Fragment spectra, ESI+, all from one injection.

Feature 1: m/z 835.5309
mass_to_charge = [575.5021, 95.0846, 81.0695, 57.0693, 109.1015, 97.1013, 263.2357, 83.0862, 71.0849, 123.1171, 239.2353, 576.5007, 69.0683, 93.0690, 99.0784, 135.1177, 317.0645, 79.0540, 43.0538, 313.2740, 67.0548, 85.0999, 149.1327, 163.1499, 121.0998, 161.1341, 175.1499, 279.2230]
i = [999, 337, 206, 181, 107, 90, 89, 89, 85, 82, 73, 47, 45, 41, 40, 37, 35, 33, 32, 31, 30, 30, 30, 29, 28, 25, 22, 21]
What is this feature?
Likely formula C43H79O13P ([M+H]+, ion C43H80O13P+). Estimated probability 0.95. tR 579 s.
Annotated peaks: 575.5021 C37H67O4+; 123.1171 C9H15+; 109.1015 C8H13+; 97.1013 C7H13+; 95.0846 C7H11+; 93.0690 C7H9+; 83.0862 C6H11+; 81.0695 C6H9+; 71.0849 C5H11+; 57.0693 C4H9+

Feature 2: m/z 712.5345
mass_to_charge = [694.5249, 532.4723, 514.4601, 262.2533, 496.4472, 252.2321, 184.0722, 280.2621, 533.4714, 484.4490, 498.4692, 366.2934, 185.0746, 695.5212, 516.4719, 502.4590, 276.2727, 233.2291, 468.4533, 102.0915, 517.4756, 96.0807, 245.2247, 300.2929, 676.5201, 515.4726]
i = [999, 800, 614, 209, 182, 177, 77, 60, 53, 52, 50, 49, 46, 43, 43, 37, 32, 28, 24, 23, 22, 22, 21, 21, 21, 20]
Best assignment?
Lipid HexCer 34:3;O3 (C40H73NO9, [M+H]+); chains and positions are not fixed. Estimated probability 0.96. tR 577 s.
Annotated peaks: 694.5249 C40H72NO8+ (loss of H2O); 533.4714 C38H61O+ (loss of C2H13NO8); 532.4723 C34H62NO3+ (loss of C6H12O6); 514.4601 C34H60NO2+ (loss of C6H14O7); 262.2533 C18H32N+; 252.2321 C16H30NO+

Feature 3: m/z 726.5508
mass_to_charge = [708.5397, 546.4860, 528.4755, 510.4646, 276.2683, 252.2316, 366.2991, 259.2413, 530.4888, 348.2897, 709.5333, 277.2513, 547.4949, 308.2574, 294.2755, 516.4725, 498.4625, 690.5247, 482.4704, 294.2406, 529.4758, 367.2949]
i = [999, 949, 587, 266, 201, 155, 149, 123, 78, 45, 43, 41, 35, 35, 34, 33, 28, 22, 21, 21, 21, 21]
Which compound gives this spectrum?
Composition C41H76NO9+; not identified further. Estimated probability 1.00. tR 582 s.
Annotated peaks: 708.5397 C41H74NO8+ (loss of H2O); 546.4860 C35H64NO3+ (loss of C6H12O6); 528.4755 C35H62NO2+ (loss of C6H14O7); 366.2991 C22H40NO3+; 348.2897 C22H38NO2+; 276.2683 C19H34N+; 259.2413 C19H31+; 252.2316 C16H30NO+

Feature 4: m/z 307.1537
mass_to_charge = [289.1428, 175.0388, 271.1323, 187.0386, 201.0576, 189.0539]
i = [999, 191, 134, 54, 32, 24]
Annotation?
Likely formula C17H22O5 ([M+H]+, ion C17H23O5+). Estimated probability 0.96. tR 578 s.
Annotated peaks: 289.1428 C17H21O4+ (loss of H2O); 271.1323 C17H19O3+ (loss of 2 H2O); 175.0388 C10H7O3+ (loss of C7H16O2)

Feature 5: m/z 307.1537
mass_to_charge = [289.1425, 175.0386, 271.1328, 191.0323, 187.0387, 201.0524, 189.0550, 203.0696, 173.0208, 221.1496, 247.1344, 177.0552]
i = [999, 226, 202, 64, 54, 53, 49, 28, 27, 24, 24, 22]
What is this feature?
Likely formula C17H22O5 ([M+H]+, ion C17H23O5+). Estimated probability 0.95. tR 582 s.
Annotated peaks: 289.1425 C17H21O4+ (loss of H2O); 271.1328 C17H19O3+ (loss of 2 H2O); 189.0550 C11H9O3+ (loss of C6H14O2); 175.0386 C10H7O3+ (loss of C7H16O2)

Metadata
Source: Penicillium atrosanguineum
Mass spectrometer: 6545 Q-TOF LC/MS
Preparation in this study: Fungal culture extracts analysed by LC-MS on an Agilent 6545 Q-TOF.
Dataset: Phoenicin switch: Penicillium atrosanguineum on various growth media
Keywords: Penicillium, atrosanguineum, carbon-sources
